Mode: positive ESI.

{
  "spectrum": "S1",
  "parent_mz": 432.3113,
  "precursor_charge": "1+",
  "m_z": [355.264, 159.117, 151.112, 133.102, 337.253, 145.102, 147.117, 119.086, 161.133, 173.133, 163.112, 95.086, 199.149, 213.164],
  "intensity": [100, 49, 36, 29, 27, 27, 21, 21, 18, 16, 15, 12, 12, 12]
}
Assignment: The ion is C26H42NO4+. Likely class: Steroids and steroid derivatives. (p = 0.97). RT = 898 s.
Fragment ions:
355.264 C24H35O2+ (C2H7NO2 lost)
337.253 C24H33O+ (C2H9NO3 lost)
213.164 C16H21+
199.149 C15H19+
173.133 C13H17+
163.112 C11H15O+
161.133 C12H17+
159.117 C12H15+
151.112 C10H15O+
147.117 C11H15+
145.102 C11H13+
133.102 C10H13+
119.086 C9H11+
95.086 C7H11+

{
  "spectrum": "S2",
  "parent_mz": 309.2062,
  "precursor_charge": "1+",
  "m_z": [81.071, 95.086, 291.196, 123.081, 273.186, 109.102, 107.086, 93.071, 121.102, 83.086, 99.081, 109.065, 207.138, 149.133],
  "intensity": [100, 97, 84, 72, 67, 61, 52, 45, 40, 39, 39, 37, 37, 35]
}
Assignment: The ion is C18H29O4+. (p = 1.00). RT = 908 s.
Fragment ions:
291.196 C18H27O3+ (H2O lost)
273.186 C18H25O2+ (2 H2O lost)
207.138 C13H19O2+ (C5H10O2 lost)
149.133 C11H17+ (C7H12O4 lost)
123.081 C8H11O+ (C10H18O3 lost)
121.102 C9H13+ (C9H16O4 lost)
109.102 C8H13+
109.065 C7H9O+
107.086 C8H11+
99.081 C6H11O+
95.086 C7H11+
93.071 C7H9+
83.086 C6H11+
81.071 C6H9+

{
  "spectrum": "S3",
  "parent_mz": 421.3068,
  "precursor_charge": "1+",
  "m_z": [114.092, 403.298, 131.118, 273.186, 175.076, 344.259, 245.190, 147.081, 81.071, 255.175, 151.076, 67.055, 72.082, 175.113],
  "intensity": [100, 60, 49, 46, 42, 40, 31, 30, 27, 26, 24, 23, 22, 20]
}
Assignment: Likely formula C24H40N2O4 ([M+H]+, ion C24H41N2O4+). (p = 0.82). RT = 904 s.
Fragment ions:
403.298 C24H39N2O3+ (H2O lost)
344.259 C22H34NO2+ (C2H7NO2 lost)
273.186 C18H25O2+ (C6H16N2O2 lost)
245.190 C17H25O+ (C7H16N2O3 lost)
175.113 C12H15O+
175.076 C11H11O2+
151.076 C9H11O2+
147.081 C10H11O+
131.118 C6H15N2O+
114.092 C6H12NO+
81.071 C6H9+
72.082 C4H10N+
67.055 C5H7+

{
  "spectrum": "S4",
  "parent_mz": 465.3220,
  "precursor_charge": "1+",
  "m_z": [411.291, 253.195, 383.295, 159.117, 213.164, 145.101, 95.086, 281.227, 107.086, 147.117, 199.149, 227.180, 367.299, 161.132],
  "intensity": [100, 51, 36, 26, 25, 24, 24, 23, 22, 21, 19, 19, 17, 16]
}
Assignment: Level 3: related to the [M+H-H2O]+ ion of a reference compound, CC(CCC(O)CCO)C1CCC2C3C(O)CC4CC(O)CCC4(C)C3CC(O)C12C, with +CO2 (+43.9898 Da). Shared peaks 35, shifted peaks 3. Ion formula C27H45O6+. Suggests a carboxyl group added. The formula is firmer than the structure. RT = 901 s.
Fragment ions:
411.291 C27H39O3+ (3 H2O lost)
367.299 C26H39O+ (CH6O5 lost)
253.195 C19H25+
227.180 C17H23+
213.164 C16H21+
199.149 C15H19+
161.132 C12H17+
159.117 C12H15+
147.117 C11H15+
145.101 C11H13+
107.086 C8H11+
95.086 C7H11+

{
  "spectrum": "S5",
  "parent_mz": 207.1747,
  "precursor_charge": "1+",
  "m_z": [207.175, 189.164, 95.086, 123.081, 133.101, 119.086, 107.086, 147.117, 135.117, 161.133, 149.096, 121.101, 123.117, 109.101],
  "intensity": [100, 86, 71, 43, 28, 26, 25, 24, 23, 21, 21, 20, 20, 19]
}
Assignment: The ion is C14H23O+. (p = 1.00). RT = 906 s.
Fragment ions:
207.175 C14H23O+ (precursor)
189.164 C14H21+ (H2O lost)
161.133 C12H17+ (C2H6O lost)
149.096 C10H13O+ (C4H10 lost)
147.117 C11H15+ (C3H8O lost)
135.117 C10H15+ (C4H8O lost)
133.101 C10H13+ (C4H10O lost)
123.117 C9H15+ (C5H8O lost)
123.081 C8H11O+ (C6H12 lost)
121.101 C9H13+ (C5H10O lost)
119.086 C9H11+ (C5H12O lost)
109.101 C8H13+ (C6H10O lost)
107.086 C8H11+ (C6H12O lost)
95.086 C7H11+ (C7H12O lost)

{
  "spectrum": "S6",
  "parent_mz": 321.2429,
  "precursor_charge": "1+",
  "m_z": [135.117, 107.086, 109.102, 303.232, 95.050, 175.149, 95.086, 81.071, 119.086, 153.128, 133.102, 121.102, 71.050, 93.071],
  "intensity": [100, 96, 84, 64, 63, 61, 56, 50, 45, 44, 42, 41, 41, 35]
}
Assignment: Likely formula C20H32O3 ([M+H]+, ion C20H33O3+). (p = 0.77). RT = 907 s.
Fragment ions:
303.232 C20H31O2+ (H2O lost)
175.149 C13H19+ (C7H14O3 lost)
153.128 C10H17O+ (C10H16O2 lost)
135.117 C10H15+ (C10H18O3 lost)
133.102 C10H13+ (C10H20O3 lost)
121.102 C9H13+
119.086 C9H11+
109.102 C8H13+
107.086 C8H11+
95.086 C7H11+
95.050 C6H7O+
93.071 C7H9+
81.071 C6H9+
71.050 C4H7O+

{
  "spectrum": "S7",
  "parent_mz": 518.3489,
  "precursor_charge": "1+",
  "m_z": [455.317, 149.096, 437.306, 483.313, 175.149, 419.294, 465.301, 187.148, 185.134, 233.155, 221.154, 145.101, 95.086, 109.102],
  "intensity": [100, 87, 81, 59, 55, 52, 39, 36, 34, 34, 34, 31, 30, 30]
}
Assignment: Likely formula C30H44O6 ([M+NH4]+, ion C30H48NO6+). (p = 0.95). RT = 902 s.
Fragment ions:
483.313 C30H43O5+ (H2O + NH3 lost)
465.301 C30H41O4+ (2 H2O + NH3 lost)
455.317 C29H43O4+ (CH5NO2 lost)
437.306 C29H41O3+ (CH7NO3 lost)
419.294 C29H39O2+ (CH9NO4 lost)
233.155 C15H21O2+
221.154 C14H21O2+
187.148 C14H19+
185.134 C14H17+
175.149 C13H19+
149.096 C10H13O+
145.101 C11H13+
109.102 C8H13+
95.086 C7H11+

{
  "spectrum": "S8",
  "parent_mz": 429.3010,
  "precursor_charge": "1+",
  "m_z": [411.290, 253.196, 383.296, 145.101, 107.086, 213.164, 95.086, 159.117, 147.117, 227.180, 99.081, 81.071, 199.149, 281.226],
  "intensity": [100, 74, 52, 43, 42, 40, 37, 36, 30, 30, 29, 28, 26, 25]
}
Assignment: The ion is C27H41O4+. May be an in-source fragment. (p = 1.00). RT = 900 s.
Fragment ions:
411.290 C27H39O3+ (H2O lost)
383.296 C26H39O2+ (CH2O2 lost)
281.226 C21H29+ (C6H12O4 lost)
253.196 C19H25+ (C8H16O4 lost)
227.180 C17H23+
213.164 C16H21+
199.149 C15H19+
159.117 C12H15+
147.117 C11H15+
145.101 C11H13+
107.086 C8H11+
99.081 C6H11O+
95.086 C7H11+
81.071 C6H9+

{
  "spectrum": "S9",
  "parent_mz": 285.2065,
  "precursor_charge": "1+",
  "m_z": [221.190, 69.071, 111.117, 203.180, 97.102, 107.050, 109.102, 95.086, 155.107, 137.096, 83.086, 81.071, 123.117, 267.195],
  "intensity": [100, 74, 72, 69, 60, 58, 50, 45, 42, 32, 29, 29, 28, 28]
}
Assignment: The ion is C16H29O4+. (p = 0.99). RT = 897 s.
Fragment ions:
267.195 C16H27O3+ (H2O lost)
221.190 C15H25O+ (CH2O2 + H2O lost)
203.180 C15H23+ (CH6O4 lost)
155.107 C9H15O2+ (C7H14O2 lost)
137.096 C9H13O+ (C7H16O3 lost)
123.117 C9H15+ (C7H14O4 lost)
111.117 C8H15+ (C8H14O4 lost)
109.102 C8H13+ (C8H16O4 lost)
107.050 C7H7O+ (C9H22O3 lost)
97.102 C7H13+ (C9H16O4 lost)
95.086 C7H11+ (C9H18O4 lost)
83.086 C6H11+
81.071 C6H9+
69.071 C5H9+

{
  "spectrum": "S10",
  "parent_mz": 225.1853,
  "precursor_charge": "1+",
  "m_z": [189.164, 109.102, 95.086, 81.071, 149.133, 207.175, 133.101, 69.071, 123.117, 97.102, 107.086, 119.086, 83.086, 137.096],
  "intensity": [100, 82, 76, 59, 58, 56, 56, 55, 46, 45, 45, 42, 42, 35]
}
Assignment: The ion is C14H25O2+. (p = 1.00). RT = 905 s.
Fragment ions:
207.175 C14H23O+ (H2O lost)
189.164 C14H21+ (2 H2O lost)
149.133 C11H17+ (C3H8O2 lost)
137.096 C9H13O+ (C5H12O lost)
123.117 C9H15+ (C5H10O2 lost)
119.086 C9H11+ (C5H14O2 lost)
109.102 C8H13+ (C6H12O2 lost)
107.086 C8H11+ (C6H14O2 lost)
97.102 C7H13+ (C7H12O2 lost)
95.086 C7H11+ (C7H14O2 lost)
83.086 C6H11+ (C8H14O2 lost)
81.071 C6H9+ (C8H16O2 lost)
69.071 C5H9+ (C9H16O2 lost)

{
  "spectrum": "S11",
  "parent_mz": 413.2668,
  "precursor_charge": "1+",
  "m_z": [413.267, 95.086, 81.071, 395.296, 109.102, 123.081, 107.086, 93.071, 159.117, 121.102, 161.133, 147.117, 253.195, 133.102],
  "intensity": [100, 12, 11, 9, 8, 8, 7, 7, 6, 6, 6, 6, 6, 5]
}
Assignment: Likely formula C24H38O4 ([M+Na]+, ion C24H38NaO4+). (p = 0.91). RT = 903 s.
Fragment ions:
413.267 C24H38NaO4+ (precursor)
253.195 C19H25+ (C5H13NaO4 lost)
161.133 C12H17+
159.117 C12H15+
147.117 C11H15+
133.102 C10H13+
123.081 C8H11O+
121.102 C9H13+
109.102 C8H13+
107.086 C8H11+
95.086 C7H11+
93.071 C7H9+
81.071 C6H9+
Possible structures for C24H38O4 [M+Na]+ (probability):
CC(CCC(=O)O)C1CCC2C3CC(=O)C4CC(O)CCC4(C)C3CCC12C, p=8%
3alpha,7beta-Dihydroxy-5beta-chol-22-en-24-oic Acid, CC(C=CC(=O)O)C1CCC2C3C(O)CC4CC(O)CCC4(C)C3CCC12C, p=6%
12alpha-hydroxy-3-oxo-5beta-cholan-24-oate, CC(CCC(=O)O)C1CCC2C3CCC4CC(=O)CCC4(C)C3CC(O)C12C, p=3%
something else, p=83%

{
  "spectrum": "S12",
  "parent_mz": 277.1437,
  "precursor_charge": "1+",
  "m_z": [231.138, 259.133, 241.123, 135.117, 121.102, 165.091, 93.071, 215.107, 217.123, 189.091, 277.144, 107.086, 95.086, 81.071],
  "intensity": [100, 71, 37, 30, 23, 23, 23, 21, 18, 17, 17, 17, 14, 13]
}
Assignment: The ion is C16H21O4+. (p = 0.99). RT = 895 s.
Fragment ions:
277.144 C16H21O4+ (precursor)
259.133 C16H19O3+ (H2O lost)
241.123 C16H17O2+ (2 H2O lost)
231.138 C15H19O2+ (CH2O2 lost)
217.123 C14H17O2+ (C2H4O2 lost)
215.107 C14H15O2+ (C2H6O2 lost)
189.091 C12H13O2+ (C4H8O2 lost)
165.091 C10H13O2+ (C6H8O2 lost)
135.117 C10H15+ (C6H6O4 lost)
121.102 C9H13+ (C7H8O4 lost)
107.086 C8H11+ (C8H10O4 lost)
95.086 C7H11+ (C9H10O4 lost)
93.071 C7H9+ (C9H12O4 lost)
81.071 C6H9+ (C10H12O4 lost)

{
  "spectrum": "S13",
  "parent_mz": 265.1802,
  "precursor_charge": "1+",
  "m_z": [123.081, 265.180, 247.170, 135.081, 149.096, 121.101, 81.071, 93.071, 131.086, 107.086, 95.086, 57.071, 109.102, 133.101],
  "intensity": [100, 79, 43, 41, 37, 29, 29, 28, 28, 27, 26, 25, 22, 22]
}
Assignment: The ion is C16H25O3+. (p = 1.00). RT = 903 s.
Fragment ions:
265.180 C16H25O3+ (precursor)
247.170 C16H23O2+ (H2O lost)
149.096 C10H13O+ (C6H12O2 lost)
135.081 C9H11O+ (C7H14O2 lost)
133.101 C10H13+ (C6H12O3 lost)
131.086 C10H11+ (C6H14O3 lost)
123.081 C8H11O+ (C8H14O2 lost)
121.101 C9H13+ (C7H12O3 lost)
109.102 C8H13+ (C8H12O3 lost)
107.086 C8H11+ (C8H14O3 lost)
95.086 C7H11+ (C9H14O3 lost)
93.071 C7H9+ (C9H16O3 lost)
81.071 C6H9+ (C10H16O3 lost)
57.071 C4H9+

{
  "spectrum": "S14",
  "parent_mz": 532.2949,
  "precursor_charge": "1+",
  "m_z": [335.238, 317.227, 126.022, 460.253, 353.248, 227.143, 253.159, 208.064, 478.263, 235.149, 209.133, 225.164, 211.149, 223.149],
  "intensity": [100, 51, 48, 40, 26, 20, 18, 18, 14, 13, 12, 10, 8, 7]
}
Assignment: Likely formula C26H45NO8S ([M+H]+, ion C26H46NO8S+). Likely class: Steroids and steroid derivatives. (p = 0.97). RT = 896 s.
Fragment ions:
478.263 C26H40NO5S+ (3 H2O lost)
460.253 C26H38NO4S+ (H8O4 lost)
353.248 C24H33O2+ (C2H13NO6S lost)
335.238 C24H31O+ (C2H15NO7S lost)
317.227 C24H29+
253.159 C18H21O+
235.149 C18H19+
227.143 C16H19O+
225.164 C17H21+
223.149 C17H19+
211.149 C16H19+
209.133 C16H17+
208.064 C7H14NO4S+
126.022 C2H8NO3S+
Possible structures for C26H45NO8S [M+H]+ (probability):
CC(CCC(=O)NCCS(=O)(=O)O)C1CCC2(O)C3C(O)CC4CC(O)CC(O)C4(C)C3CCC12C, p=4%
CC(CCC(=O)NCCS(=O)(=O)O)C1CCC2C3C(O)C(O)C4CC(O)CCC4(C)C3CC(O)C12C (in silico), p=3%
CC(CCC(=O)NCCS(=O)(=O)O)C1CCC2C3C(O)CC4CC(O)CC(O)C4(C)C3CC(O)C12C (in silico), p=3%
something else, p=90%

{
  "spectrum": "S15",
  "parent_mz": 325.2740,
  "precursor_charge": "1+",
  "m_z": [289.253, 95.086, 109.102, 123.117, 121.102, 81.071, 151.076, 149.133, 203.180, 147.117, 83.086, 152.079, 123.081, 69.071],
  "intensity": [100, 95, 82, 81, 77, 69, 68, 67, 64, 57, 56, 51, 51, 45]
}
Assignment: Likely formula C20H36O3 ([M+H]+, ion C20H37O3+). (p = 0.84). RT = 898 s.
Fragment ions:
289.253 C20H33O+ (2 H2O lost)
151.076 C9H11O2+ (C11H26O lost)
149.133 C11H17+ (C9H20O3 lost)
147.117 C11H15+ (C9H22O3 lost)
123.117 C9H15+
123.081 C8H11O+
121.102 C9H13+
109.102 C8H13+
95.086 C7H11+
83.086 C6H11+
81.071 C6H9+
69.071 C5H9+

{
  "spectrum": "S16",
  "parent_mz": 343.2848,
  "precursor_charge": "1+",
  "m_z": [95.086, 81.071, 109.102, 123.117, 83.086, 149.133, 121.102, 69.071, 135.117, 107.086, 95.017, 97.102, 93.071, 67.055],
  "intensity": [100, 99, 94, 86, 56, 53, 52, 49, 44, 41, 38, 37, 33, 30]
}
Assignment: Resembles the [M+H]+ spectrum of FA 18:1;O2 (m/z 315.2530); the precursor differs by +C2H4. (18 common, 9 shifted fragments) Likely C20H38O4, observed as [M+H]+. The scaffold is a hypothesis. RT = 901 s.
Fragment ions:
149.133 C11H17+ (C9H22O4 lost)
135.117 C10H15+
123.117 C9H15+
121.102 C9H13+
109.102 C8H13+
107.086 C8H11+
97.102 C7H13+
95.086 C7H11+
93.071 C7H9+
83.086 C6H11+
81.071 C6H9+
69.071 C5H9+
67.055 C5H7+

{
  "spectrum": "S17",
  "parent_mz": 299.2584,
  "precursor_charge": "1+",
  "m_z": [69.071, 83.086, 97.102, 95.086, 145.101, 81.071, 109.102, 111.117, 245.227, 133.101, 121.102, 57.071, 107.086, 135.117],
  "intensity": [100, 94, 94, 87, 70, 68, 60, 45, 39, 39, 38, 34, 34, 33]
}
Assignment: The ion is C18H35O3+. (p = 1.00). RT = 899 s.
Fragment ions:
245.227 C18H29+ (3 H2O lost)
145.101 C11H13+ (C7H22O3 lost)
135.117 C10H15+ (C8H20O3 lost)
133.101 C10H13+ (C8H22O3 lost)
121.102 C9H13+ (C9H22O3 lost)
111.117 C8H15+ (C10H20O3 lost)
109.102 C8H13+ (C10H22O3 lost)
107.086 C8H11+ (C10H24O3 lost)
97.102 C7H13+
95.086 C7H11+
83.086 C6H11+
81.071 C6H9+
69.071 C5H9+
57.071 C4H9+

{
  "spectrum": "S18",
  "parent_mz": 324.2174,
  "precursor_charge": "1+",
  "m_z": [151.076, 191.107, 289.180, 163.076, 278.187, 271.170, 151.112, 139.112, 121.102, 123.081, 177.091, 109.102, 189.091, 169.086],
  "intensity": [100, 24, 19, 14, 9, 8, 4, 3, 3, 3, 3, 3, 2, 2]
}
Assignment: Likely formula C18H26O4 ([M+NH4]+, ion C18H30NO4+). (p = 0.99). RT = 894 s.
Fragment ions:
289.180 C18H25O3+ (H2O + NH3 lost)
271.170 C18H23O2+ (2 H2O + NH3 lost)
191.107 C12H15O2+ (C6H15NO2 lost)
163.076 C10H11O2+ (C8H19NO2 lost)
151.076 C9H11O2+ (C9H19NO2 lost)
Possible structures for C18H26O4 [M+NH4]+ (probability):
5'-Carboxy-gamma-chromanol, Cc1c(O)cc2c(c1C)OC(C)(CCCC(C)C(=O)O)CC2, p=49%
something else, p=51%

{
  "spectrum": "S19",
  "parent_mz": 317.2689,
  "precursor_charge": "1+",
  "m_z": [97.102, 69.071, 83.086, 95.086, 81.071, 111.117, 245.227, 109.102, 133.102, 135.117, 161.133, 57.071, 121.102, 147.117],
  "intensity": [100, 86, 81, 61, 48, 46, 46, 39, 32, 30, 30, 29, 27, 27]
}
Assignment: Likely formula C18H36O4 ([M+H]+, ion C18H37O4+). Likely class: Fatty Acyls. (p = 0.98). RT = 899 s.
Fragment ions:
245.227 C18H29+ (H8O4 lost)
161.133 C12H17+ (C6H20O4 lost)
147.117 C11H15+ (C7H22O4 lost)
135.117 C10H15+ (C8H22O4 lost)
133.102 C10H13+ (C8H24O4 lost)
121.102 C9H13+ (C9H24O4 lost)
111.117 C8H15+
109.102 C8H13+
97.102 C7H13+
95.086 C7H11+
83.086 C6H11+
81.071 C6H9+
69.071 C5H9+
57.071 C4H9+

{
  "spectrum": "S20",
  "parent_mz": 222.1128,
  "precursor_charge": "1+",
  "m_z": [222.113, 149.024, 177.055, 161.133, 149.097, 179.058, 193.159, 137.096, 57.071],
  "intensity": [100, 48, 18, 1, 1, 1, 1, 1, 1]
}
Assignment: The ion is C12H16NO3+. (p = 0.99). RT = 897 s.
Fragment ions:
222.113 C12H16NO3+ (precursor)
177.055 C10H9O3+ (C2H7N lost)
149.024 C8H5O3+ (C4H11N lost)

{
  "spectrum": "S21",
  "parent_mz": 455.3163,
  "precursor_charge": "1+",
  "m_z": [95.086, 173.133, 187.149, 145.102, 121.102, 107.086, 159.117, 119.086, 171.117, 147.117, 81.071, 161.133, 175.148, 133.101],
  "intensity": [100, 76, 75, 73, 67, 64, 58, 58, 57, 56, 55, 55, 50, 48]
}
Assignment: Level 3: related to the [M+H-H2O]+ ion of Asiatic Acid, CC1CCC2(C(=O)O)CCC3(C)C(=CCC4C5(C)CC(O)C(O)C(C)(CO)C5CCC43C)C2C1C, with -CH4 (-16.0313 Da). (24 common, 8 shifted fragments) Ion formula C29H43O4+. Treat the relationship as a lead only. RT = 905 s.
Fragment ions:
187.149 C14H19+
175.148 C13H19+
173.133 C13H17+
171.117 C13H15+
161.133 C12H17+
159.117 C12H15+
147.117 C11H15+
145.102 C11H13+
133.101 C10H13+
121.102 C9H13+
119.086 C9H11+
107.086 C8H11+
95.086 C7H11+
81.071 C6H9+

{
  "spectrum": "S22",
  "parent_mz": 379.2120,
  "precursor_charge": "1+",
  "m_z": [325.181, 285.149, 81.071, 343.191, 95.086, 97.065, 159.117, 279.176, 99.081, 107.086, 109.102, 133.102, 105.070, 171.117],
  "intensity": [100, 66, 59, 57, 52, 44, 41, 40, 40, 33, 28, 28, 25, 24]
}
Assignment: Likely formula C21H30O6 ([M+H]+, ion C21H31O6+). (p = 0.81). RT = 897 s.
Fragment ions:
343.191 C21H27O4+ (2 H2O lost)
325.181 C21H25O3+ (3 H2O lost)
285.149 C18H21O3+ (C3H10O3 lost)
279.176 C20H23O+ (CH8O5 lost)
171.117 C13H15+
159.117 C12H15+
133.102 C10H13+
109.102 C8H13+
107.086 C8H11+
105.070 C8H9+
99.081 C6H11O+
97.065 C6H9O+
95.086 C7H11+
81.071 C6H9+

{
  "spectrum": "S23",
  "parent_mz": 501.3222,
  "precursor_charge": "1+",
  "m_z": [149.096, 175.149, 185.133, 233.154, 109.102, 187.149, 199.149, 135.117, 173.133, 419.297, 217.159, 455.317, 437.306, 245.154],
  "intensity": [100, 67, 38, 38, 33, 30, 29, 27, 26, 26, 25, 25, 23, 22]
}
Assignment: The ion is C30H45O6+. (p = 1.00). RT = 898 s.
Fragment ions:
455.317 C29H43O4+ (CH2O2 lost)
437.306 C29H41O3+ (CH2O2 + H2O lost)
419.297 C29H39O2+ (CH6O4 lost)
245.154 C16H21O2+
233.154 C15H21O2+
217.159 C15H21O+
199.149 C15H19+
187.149 C14H19+
185.133 C14H17+
175.149 C13H19+
173.133 C13H17+
149.096 C10H13O+
135.117 C10H15+
109.102 C8H13+

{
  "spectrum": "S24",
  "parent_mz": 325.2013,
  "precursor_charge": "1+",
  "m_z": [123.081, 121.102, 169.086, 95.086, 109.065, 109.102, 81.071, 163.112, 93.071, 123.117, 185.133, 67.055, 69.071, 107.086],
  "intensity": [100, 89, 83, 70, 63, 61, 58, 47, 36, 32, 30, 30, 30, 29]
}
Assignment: The ion is C18H29O5+. (p = 0.99). RT = 908 s.
Fragment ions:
169.086 C9H13O3+ (C9H16O2 lost)
163.112 C11H15O+ (C7H14O4 lost)
123.117 C9H15+
123.081 C8H11O+
121.102 C9H13+
109.102 C8H13+
109.065 C7H9O+
107.086 C8H11+
95.086 C7H11+
93.071 C7H9+
81.071 C6H9+
69.071 C5H9+
67.055 C5H7+

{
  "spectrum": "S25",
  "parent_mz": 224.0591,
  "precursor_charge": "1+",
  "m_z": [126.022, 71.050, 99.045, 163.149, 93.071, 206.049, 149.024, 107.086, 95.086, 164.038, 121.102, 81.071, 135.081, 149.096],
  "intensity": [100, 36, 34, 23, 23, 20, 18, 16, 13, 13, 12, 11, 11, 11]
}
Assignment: Likely formula C7H13NO5S ([M+H]+, ion C7H14NO5S+). (p = 0.94). RT = 907 s.
Fragment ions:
206.049 C7H12NO4S+ (H2O lost)
164.038 C5H10NO3S+ (C2H4O2 lost)
126.022 C2H8NO3S+ (C5H6O2 lost)
99.045 C5H7O2+ (C2H7NO3S lost)
95.086 C7H11+ (H3NO5S lost)
93.071 C7H9+ (H5NO5S lost)
81.071 C6H9+ (CH5NO5S lost)
71.050 C4H7O+ (C3H7NO4S lost)
Possible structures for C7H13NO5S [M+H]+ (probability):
2-(4-oxopentanoylamino)ethanesulfonic acid, CC(=O)CCC(=O)NCCS(=O)(=O)O (in silico), p=13%
something else, p=87%

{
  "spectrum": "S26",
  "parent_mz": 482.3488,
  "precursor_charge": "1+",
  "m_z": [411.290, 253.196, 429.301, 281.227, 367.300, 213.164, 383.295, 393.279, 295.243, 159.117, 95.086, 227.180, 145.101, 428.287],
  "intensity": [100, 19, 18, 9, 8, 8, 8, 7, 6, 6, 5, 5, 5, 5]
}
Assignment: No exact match. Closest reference: trihydroxycholestanoic acid, CC(CCCC(C)C1CCC2C3C(O)CC4CC(O)CCC4(C)C3CC(O)C12C)C(=O)O ([M+NH4]+ 468.3684), shifted by +13.9793 (+O -H2). 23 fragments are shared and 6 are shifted. So [M+NH4]+ of C27H44O6. Suggests CH2 oxidized to a carbonyl. The scaffold is a hypothesis. RT = 900 s.
Fragment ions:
429.301 C27H41O4+ (2 H2O + NH3 lost)
411.290 C27H39O3+ (H9NO3 lost)
393.279 C27H37O2+ (H11NO4 lost)
253.196 C19H25+
227.180 C17H23+
213.164 C16H21+
159.117 C12H15+
145.101 C11H13+
95.086 C7H11+

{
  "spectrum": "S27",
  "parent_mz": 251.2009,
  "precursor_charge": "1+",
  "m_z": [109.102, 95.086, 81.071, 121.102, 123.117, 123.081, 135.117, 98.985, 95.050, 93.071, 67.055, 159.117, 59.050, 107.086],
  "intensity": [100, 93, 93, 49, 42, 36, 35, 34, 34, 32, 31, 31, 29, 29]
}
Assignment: The ion is C16H27O2+. (p = 1.00). RT = 906 s.
Fragment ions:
135.117 C10H15+ (C6H12O2 lost)
123.117 C9H15+ (C7H12O2 lost)
123.081 C8H11O+ (C8H16O lost)
121.102 C9H13+ (C7H14O2 lost)
109.102 C8H13+ (C8H14O2 lost)
107.086 C8H11+ (C8H16O2 lost)
95.086 C7H11+ (C9H16O2 lost)
95.050 C6H7O+ (C10H20O lost)
93.071 C7H9+ (C9H18O2 lost)
81.071 C6H9+ (C10H18O2 lost)
67.055 C5H7+ (C11H20O2 lost)
59.050 C3H7O+ (C13H20O lost)

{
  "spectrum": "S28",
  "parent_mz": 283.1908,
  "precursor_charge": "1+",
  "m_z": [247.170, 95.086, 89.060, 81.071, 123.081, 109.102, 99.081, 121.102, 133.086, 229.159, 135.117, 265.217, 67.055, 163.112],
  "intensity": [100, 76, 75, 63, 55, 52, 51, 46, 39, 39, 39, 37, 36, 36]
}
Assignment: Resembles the [M+H-H2O]+ spectrum of FA 18:2;O3 (m/z 311.2217); the precursor differs by -C2H4. (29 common, 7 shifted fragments) Ion formula C16H27O4+. The formula is firmer than the structure. RT = 902 s.
Fragment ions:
247.170 C16H23O2+ (2 H2O lost)
229.159 C16H21O+ (3 H2O lost)
163.112 C11H15O+ (C5H12O3 lost)
135.117 C10H15+ (C6H12O4 lost)
123.081 C8H11O+ (C8H16O3 lost)
121.102 C9H13+ (C7H14O4 lost)
109.102 C8H13+ (C8H14O4 lost)
95.086 C7H11+ (C9H16O4 lost)
81.071 C6H9+
67.055 C5H7+

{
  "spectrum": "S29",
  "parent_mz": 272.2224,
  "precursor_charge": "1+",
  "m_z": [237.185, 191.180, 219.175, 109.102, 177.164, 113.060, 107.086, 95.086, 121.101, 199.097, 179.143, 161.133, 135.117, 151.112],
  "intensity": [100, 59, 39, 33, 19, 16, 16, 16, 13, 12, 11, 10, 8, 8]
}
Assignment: Likely formula C15H26O3 ([M+NH4]+, ion C15H30NO3+). (p = 0.98). RT = 906 s.
Fragment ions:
237.185 C15H25O2+ (H2O + NH3 lost)
219.175 C15H23O+ (2 H2O + NH3 lost)
191.180 C14H23+ (CH7NO3 lost)
179.143 C12H19O+ (C3H11NO2 lost)
177.164 C13H21+ (C2H9NO3 lost)
161.133 C12H17+ (C3H13NO3 lost)
135.117 C10H15+ (C5H15NO3 lost)
121.101 C9H13+ (C6H17NO3 lost)
113.060 C6H9O2+ (C9H21NO lost)
109.102 C8H13+ (C7H17NO3 lost)
107.086 C8H11+ (C7H19NO3 lost)
95.086 C7H11+ (C8H19NO3 lost)

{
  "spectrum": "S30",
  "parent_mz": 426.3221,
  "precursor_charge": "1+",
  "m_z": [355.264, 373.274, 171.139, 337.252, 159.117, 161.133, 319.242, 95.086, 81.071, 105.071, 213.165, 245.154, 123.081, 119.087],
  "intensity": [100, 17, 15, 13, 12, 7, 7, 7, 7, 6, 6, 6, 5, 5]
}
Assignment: Tentative: cholic acid (C24H40O5, [M+NH4]+), CC(CCC(=O)O)C1CCC2C3C(O)CC4CC(O)CCC4(C)C3CC(O)C12C, or a close isomer. Class: Lipids and lipid-like molecules > Steroids and steroid derivatives. RT = 906 s.
Fragment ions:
373.274 C24H37O3+ (2 H2O + NH3 lost)
355.264 C24H35O2+ (H9NO3 lost)
337.252 C24H33O+ (H11NO4 lost)
213.165 C16H21+
161.133 C12H17+
159.117 C12H15+
119.087 C9H11+
105.071 C8H9+
95.086 C7H11+
81.071 C6H9+

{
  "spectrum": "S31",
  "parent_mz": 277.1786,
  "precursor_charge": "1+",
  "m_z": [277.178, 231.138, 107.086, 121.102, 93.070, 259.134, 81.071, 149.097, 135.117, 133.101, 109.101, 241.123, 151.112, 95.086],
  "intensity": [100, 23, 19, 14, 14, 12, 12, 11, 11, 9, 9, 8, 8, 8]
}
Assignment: Unassigned. RT = 907 s

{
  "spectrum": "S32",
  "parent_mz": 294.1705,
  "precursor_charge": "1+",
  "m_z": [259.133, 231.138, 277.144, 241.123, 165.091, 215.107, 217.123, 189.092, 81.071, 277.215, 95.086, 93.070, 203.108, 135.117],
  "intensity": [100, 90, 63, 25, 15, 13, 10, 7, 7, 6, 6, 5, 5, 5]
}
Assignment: Likely formula C16H20O4 ([M+NH4]+, ion C16H24NO4+). (p = 0.98). RT = 897 s.
Fragment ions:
277.144 C16H21O4+ (NH3 lost)
259.133 C16H19O3+ (H2O + NH3 lost)
241.123 C16H17O2+ (2 H2O + NH3 lost)
231.138 C15H19O2+ (CH5NO2 lost)
217.123 C14H17O2+ (C2H7NO2 lost)
215.107 C14H15O2+ (C2H9NO2 lost)
203.108 C13H15O2+ (C3H9NO2 lost)
189.092 C12H13O2+ (C4H11NO2 lost)
165.091 C10H13O2+ (C6H11NO2 lost)
135.117 C10H15+ (C6H9NO4 lost)
95.086 C7H11+ (C9H13NO4 lost)
93.070 C7H9+
81.071 C6H9+
Possible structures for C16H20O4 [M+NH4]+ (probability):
CC1=C(C)C(=O)C(CCC2(C)CCC(=O)O2)=C(C)C1=O, p=26%
something else, p=74%

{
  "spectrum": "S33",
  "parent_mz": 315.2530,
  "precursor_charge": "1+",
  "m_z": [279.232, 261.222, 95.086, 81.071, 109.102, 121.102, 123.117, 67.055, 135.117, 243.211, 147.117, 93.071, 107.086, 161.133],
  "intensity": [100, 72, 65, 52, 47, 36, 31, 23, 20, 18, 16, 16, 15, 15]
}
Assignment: Likely formula C18H34O4 ([M+H]+, ion C18H35O4+). (p = 0.81). RT = 895 s.
Fragment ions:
279.232 C18H31O2+ (2 H2O lost)
261.222 C18H29O+ (3 H2O lost)
243.211 C18H27+ (H8O4 lost)
161.133 C12H17+ (C6H18O4 lost)
147.117 C11H15+ (C7H20O4 lost)
135.117 C10H15+ (C8H20O4 lost)
123.117 C9H15+ (C9H20O4 lost)
121.102 C9H13+ (C9H22O4 lost)
109.102 C8H13+
107.086 C8H11+
95.086 C7H11+
93.071 C7H9+
81.071 C6H9+
67.055 C5H7+
Possible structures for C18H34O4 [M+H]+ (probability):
18-hydroxy-(9,10)-epoxy-octadecanoate, O=C(O)CCCCCCCC1OC1CCCCCCCCO, p=10%
something else, p=90%

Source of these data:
Source: Mus musculus
Instrument: Q-Exactive
Study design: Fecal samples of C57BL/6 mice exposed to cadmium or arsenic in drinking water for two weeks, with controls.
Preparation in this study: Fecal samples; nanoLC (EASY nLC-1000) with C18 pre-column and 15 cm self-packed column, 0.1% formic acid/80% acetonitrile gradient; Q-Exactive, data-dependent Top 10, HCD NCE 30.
Material: feces
Strain: C57BL/6
Medium: drinking water
Time: 2 weeks exposure
Method: nanoLC Q-Exactive positive DDA
Project: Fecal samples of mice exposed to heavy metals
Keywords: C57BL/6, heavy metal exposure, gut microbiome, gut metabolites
